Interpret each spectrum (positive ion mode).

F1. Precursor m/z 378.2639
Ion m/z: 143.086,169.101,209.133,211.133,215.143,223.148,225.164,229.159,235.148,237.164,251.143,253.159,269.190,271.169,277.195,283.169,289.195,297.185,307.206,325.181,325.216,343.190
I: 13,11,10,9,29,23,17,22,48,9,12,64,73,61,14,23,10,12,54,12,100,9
ion: C11H11+,C13H13+,-,C12H19O3+ (C10H17NO lost),C15H19O+ (C7H17NO3 lost),-,-,C16H21O+ (C6H15NO3 lost),-,-,-,-,C19H25O+ (C3H11NO3 lost),-,C21H25+ (CH11NO4 lost),C19H23O2+ (C3H13NO2 lost),C22H25+ (H11NO4 lost),C20H25O2+ (C2H11NO2 lost),C22H27O+ (H9NO3 lost),-,C22H29O2+ (2 H2O + NH3 lost),-
Likely formula C22H32O4 ([M+NH4]+, ion C22H36NO4+). (p = 0.94). It comes off at 1847 s.
Ranked candidates for C22H32O4 [M+NH4]+: 14% Iloprost, CC#CCC(C)C(O)C=CC1C(O)CC2CC(=CCCCC(=O)O)CC21; 86% other

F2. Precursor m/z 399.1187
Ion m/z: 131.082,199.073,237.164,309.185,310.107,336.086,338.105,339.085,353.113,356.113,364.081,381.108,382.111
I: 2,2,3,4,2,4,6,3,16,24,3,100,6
ion: -,-,-,-,-,-,C19H16NO5+ (CH3NO2 lost),-,C19H17N2O5+ (CH2O2 lost),C19H18NO6+ (HNCO lost),-,C20H17N2O6+ (H2O lost),-
Ion formula probably C20H19N2O7+. (p = 0.65). It comes off at 1823 s.

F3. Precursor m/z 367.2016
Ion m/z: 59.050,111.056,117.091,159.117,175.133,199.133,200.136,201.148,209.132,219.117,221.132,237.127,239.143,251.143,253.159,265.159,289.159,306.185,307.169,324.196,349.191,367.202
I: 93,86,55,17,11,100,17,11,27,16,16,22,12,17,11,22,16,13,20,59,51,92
ion: C3H7O+,C5H7N2O+,C6H13O2+,C12H15+,C9H19O3+ (C13H8N2 lost),C11H19O3+ (C11H8N2 lost),-,C11H21O3+ (C11H6N2 lost),C16H17+ (C6H10N2O3 lost),C17H15+ (C5H12N2O3 lost),C17H17+ (C5H10N2O3 lost),C17H17O+ (C5H10N2O2 lost),C17H19O+ (C5H8N2O2 lost),C18H19O+ (C4H8N2O2 lost),C18H21O+ (C4H6N2O2 lost),C19H21O+ (C3H6N2O2 lost),C21H21O+ (CH6N2O2 lost),C21H24NO+ (CH3NO2 lost),C21H23O2+ (CH4N2O lost),C21H26NO2+ (HNCO lost),C22H25N2O2+ (H2O lost),precursor
Ion formula probably C22H27N2O3+. (p = 0.65). It comes off at 1841 s.

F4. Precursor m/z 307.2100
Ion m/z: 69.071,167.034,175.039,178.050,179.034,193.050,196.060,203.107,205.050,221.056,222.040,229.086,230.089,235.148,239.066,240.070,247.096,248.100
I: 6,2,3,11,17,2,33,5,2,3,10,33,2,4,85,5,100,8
Not annotated. It comes off at 1836 s.

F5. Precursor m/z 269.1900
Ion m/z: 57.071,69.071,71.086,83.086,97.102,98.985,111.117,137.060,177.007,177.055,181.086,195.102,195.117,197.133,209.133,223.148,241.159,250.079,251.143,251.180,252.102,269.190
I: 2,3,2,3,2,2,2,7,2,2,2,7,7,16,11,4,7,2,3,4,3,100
ion: C4H9+,C5H9+,C5H11+ (C14H14O lost),C6H11+ (C13H14O lost),C7H13+ (C12H12O lost),-,C8H15+ (C11H10O lost),-,-,-,-,-,C15H15+ (C4H10O lost),C15H17+ (C4H8O lost),C16H17+ (C3H8O lost),C17H19+ (C2H6O lost),C17H21O+ (C2H4 lost),-,-,C19H23+ (H2O lost),-,precursor
Composition C19H25O+; not identified further. (p = 0.97). It comes off at 1821 s.

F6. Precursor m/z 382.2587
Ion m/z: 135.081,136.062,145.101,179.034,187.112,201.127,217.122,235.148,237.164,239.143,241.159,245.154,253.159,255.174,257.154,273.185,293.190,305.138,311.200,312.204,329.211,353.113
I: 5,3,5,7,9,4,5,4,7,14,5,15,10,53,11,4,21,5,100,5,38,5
ion: C9H11O+,-,C11H13+,C9H7O4+,C13H15O+ (C8H21NO4 lost),-,-,-,C18H21+ (C3H15NO5 lost),-,-,-,C18H21O+ (C3H15NO4 lost),C18H23O+ (C3H13NO4 lost),-,-,C21H25O+ (H11NO4 lost),-,C21H27O2+ (H9NO3 lost),-,C21H29O3+ (2 H2O + NH3 lost),-
Likely formula C21H32O5 ([M+NH4]+, ion C21H36NO5+). (p = 0.95). It comes off at 1804 s.

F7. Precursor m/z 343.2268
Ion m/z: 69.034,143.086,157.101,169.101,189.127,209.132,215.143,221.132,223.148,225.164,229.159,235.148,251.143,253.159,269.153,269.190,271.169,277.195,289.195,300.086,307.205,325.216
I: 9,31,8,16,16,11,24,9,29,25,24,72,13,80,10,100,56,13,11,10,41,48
ion: C4H5O+,C11H11+,C12H13+ (C10H18O3 lost),C13H13+ (C9H18O3 lost),C13H17O+ (C9H14O2 lost),C16H17+ (C6H14O3 lost),C15H19O+ (C7H12O2 lost),-,C17H19+ (C5H12O3 lost),C17H21+ (C5H10O3 lost),C16H21O+ (C6H10O2 lost),-,-,C18H21O+ (C4H10O2 lost),C18H21O2+ (C4H10O lost),C19H25O+ (C3H6O2 lost),C18H23O2+ (C4H8O lost),C21H25+ (CH6O3 lost),C22H25+ (3 H2O lost),-,C22H27O+ (2 H2O lost),C22H29O2+ (H2O lost)
Composition C22H31O3+; not identified further. (p = 1.00). It comes off at 1828 s.

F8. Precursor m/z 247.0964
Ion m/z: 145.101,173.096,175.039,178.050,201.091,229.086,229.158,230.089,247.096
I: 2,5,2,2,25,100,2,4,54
ion: -,C12H13O+ (C2H2O3 lost),-,-,C13H13O2+ (CH2O2 lost),C14H13O3+ (H2O lost),-,-,precursor
Likely formula C14H14O4 ([M+H]+, ion C14H15O4+). (p = 0.87). It comes off at 1842 s.

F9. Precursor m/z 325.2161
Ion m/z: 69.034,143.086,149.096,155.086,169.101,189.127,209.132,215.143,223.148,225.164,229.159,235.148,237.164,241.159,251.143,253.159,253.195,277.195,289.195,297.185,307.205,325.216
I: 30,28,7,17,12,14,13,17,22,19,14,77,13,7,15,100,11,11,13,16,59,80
ion: C4H5O+,C11H11+ (C11H18O2 lost),C10H13O+ (C12H16O lost),C12H11+ (C10H18O2 lost),C13H13+ (C9H16O2 lost),C13H17O+ (C9H12O lost),C16H17+ (C6H12O2 lost),C15H19O+ (C7H10O lost),C17H19+ (C5H10O2 lost),C17H21+ (C5H8O2 lost),C16H21O+ (C6H8O lost),C18H19+ (C4H10O2 lost),C18H21+ (C4H8O2 lost),C17H21O+ (C5H8O lost),C18H19O+ (C4H10O lost),C18H21O+ (C4H8O lost),C19H25+ (C3H4O2 lost),C21H25+ (CH4O2 lost),C22H25+ (2 H2O lost),C20H25O2+ (C2H4 lost),C22H27O+ (H2O lost),precursor
Composition C22H29O2+; not identified further. (p = 1.00). It comes off at 1843 s.

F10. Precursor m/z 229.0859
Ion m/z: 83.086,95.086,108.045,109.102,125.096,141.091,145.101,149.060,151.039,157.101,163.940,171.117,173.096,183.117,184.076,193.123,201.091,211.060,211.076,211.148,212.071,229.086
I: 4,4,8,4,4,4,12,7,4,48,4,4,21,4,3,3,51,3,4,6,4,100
ion: -,-,-,-,-,-,C11H13+ (C3O3 lost),C9H9O2+ (C5H4O lost),C8H7O3+ (C6H6 lost),C12H13+ (C2O3 lost),-,-,C12H13O+ (C2O2 lost),-,-,-,C13H13O2+ (CO lost),-,C14H11O2+ (H2O lost),-,-,precursor
Composition C14H13O3+; not identified further. (p = 1.00). It comes off at 1826 s.

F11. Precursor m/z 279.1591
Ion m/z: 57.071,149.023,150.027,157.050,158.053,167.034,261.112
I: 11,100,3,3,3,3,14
ion: C4H9+,C8H5O3+ (C8H18O lost),-,-,-,-,-
Likely formula C16H22O4 ([M+H]+, ion C16H23O4+). Likely class: Benzene and substituted derivatives. (p = 0.98). It comes off at 1835 s.
Ranked candidates for C16H22O4 [M+H]+: 30% Dibutyl phthalate, CCCCOC(=O)c1ccccc1C(=O)OCCCC; 11% Diisobutyl phthalate, CC(C)COC(=O)c1ccccc1C(=O)OCC(C)C; 59% other

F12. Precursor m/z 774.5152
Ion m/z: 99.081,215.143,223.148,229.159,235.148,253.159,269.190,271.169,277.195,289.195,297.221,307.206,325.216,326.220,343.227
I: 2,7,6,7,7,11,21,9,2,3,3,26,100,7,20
Unknown. It comes off at 1838 s.

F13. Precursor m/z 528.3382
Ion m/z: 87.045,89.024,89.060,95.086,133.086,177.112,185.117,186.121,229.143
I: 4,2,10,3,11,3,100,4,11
ion: -,-,C4H9O2+,-,C6H13O3+,-,C10H17O3+,-,C12H21O4+
Likely formula C24H46O11 ([M+NH4]+, ion C24H50NO11+). (p = 0.98). It comes off at 1823 s.

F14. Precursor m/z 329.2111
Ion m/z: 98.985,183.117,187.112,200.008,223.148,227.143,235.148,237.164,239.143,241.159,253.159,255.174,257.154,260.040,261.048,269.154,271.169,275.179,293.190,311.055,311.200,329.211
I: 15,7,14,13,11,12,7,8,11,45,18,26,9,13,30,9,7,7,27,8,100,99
ion: -,C14H15+ (C7H14O3 lost),C13H15O+ (C8H14O2 lost),-,C17H19+ (C4H10O3 lost),C16H19O+ (C5H10O2 lost),C18H19+ (C3H10O3 lost),C18H21+ (C3H8O3 lost),C17H19O+ (C4H10O2 lost),C17H21O+ (C4H8O2 lost),C18H21O+ (C3H8O2 lost),C18H23O+ (C3H6O2 lost),C17H21O2+ (C4H8O lost),-,-,C18H21O2+ (C3H8O lost),C18H23O2+ (C3H6O lost),C21H23+ (3 H2O lost),C21H25O+ (2 H2O lost),-,C21H27O2+ (H2O lost),precursor
Composition C21H29O3+; not identified further. (p = 1.00). It comes off at 1828 s.

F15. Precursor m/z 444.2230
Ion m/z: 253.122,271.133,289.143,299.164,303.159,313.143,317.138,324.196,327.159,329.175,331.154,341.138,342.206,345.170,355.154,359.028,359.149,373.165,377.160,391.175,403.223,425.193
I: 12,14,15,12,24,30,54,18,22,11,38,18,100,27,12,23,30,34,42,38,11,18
ion: -,-,-,C19H23O3+ (C2H11NO6 lost),C18H23O4+ (C3H11NO5 lost),C19H21O4+ (C2H13NO5 lost),C18H21O5+ (C3H13NO4 lost),-,C20H23O4+ (CH11NO5 lost),C20H25O4+ (CH9NO5 lost),C19H23O5+ (C2H11NO4 lost),C20H21O5+ (CH13NO4 lost),C18H30O6+•,C20H25O5+ (CH9NO4 lost),C21H23O5+ (H11NO4 lost),-,C20H23O6+ (CH11NO3 lost),C21H25O6+ (H9NO3 lost),C20H25O7+ (CH9NO2 lost),C21H27O7+ (2 H2O + NH3 lost),C19H33NO8+•,-
Likely formula C21H30O9 ([M+NH4]+, ion C21H34NO9+). (p = 0.99). It comes off at 1807 s.

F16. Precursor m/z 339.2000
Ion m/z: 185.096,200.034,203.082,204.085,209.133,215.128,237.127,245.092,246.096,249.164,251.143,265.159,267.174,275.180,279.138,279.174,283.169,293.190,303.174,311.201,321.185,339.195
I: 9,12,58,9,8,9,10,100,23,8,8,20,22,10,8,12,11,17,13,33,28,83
Unassigned. It comes off at 1814 s.

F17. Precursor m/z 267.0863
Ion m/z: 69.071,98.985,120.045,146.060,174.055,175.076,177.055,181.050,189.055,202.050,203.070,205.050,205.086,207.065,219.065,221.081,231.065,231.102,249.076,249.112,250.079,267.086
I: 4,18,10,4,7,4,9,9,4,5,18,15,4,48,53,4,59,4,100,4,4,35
ion: C5H9+ (C8H6O6 lost),-,-,-,-,-,C10H9O3+ (C3H6O3 lost),C9H9O4+ (C4H6O2 lost),-,-,C12H11O3+ (CH2O2 + H2O lost),C11H9O4+ (C2H6O2 lost),-,C11H11O4+ (C2H4O2 lost),C12H11O4+ (CH4O2 lost),C12H13O4+ (CH2O2 lost),C13H11O4+ (2 H2O lost),-,C13H13O5+ (H2O lost),-,-,precursor
Likely formula C13H14O6 ([M+H]+, ion C13H15O6+). (p = 0.84). It comes off at 1799 s.

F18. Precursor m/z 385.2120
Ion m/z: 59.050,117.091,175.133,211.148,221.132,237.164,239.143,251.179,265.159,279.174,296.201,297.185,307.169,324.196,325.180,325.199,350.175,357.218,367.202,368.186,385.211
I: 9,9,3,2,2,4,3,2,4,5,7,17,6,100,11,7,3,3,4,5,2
ion: C3H7O+,C6H13O2+,-,-,-,-,-,-,-,C20H23O+ (C2H6N2O3 lost),C20H26NO+ (C2H3NO3 lost),C20H25O2+ (C2H4N2O2 lost),C21H23O2+ (CH6N2O2 lost),C21H26NO2+ (CH3NO2 lost),C21H25O3+ (CH4N2O lost),-,-,-,C22H27N2O3+ (H2O lost),C22H26NO4+ (NH3 lost),precursor
Ion formula probably C22H29N2O4+. (p = 0.65). It comes off at 1836 s.

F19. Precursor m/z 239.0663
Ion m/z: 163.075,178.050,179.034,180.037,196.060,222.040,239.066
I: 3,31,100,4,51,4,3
ion: -,C9H8NO3+ (CH3NO2 lost),C9H7O4+ (CH4N2O lost),-,C9H10NO4+ (HNCO lost),C10H8NO5+ (NH3 lost),precursor
Ion formula probably C10H11N2O5+. (p = 0.84). It comes off at 1799 s.

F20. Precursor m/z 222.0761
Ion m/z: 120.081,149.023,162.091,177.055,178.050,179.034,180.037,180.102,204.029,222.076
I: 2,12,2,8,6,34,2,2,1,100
ion: C8H10N+ (C3H2O4 lost),C8H5O3+ (C3H7NO lost),-,C10H9O3+ (CH3NO lost),C9H8NO3+ (C2H4O lost),C9H7O4+ (C2H5N lost),-,-,-,precursor
Ion formula probably C11H12NO4+. (p = 0.58). It comes off at 1834 s.

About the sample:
Organism or sample type: Aspergillus nidulans
MS platform: Q Exactive
Preparation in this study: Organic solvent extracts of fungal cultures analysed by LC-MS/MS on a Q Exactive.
Genotype: wild type
Extract: organic solvent extract
Strain: FGSC A4
Project: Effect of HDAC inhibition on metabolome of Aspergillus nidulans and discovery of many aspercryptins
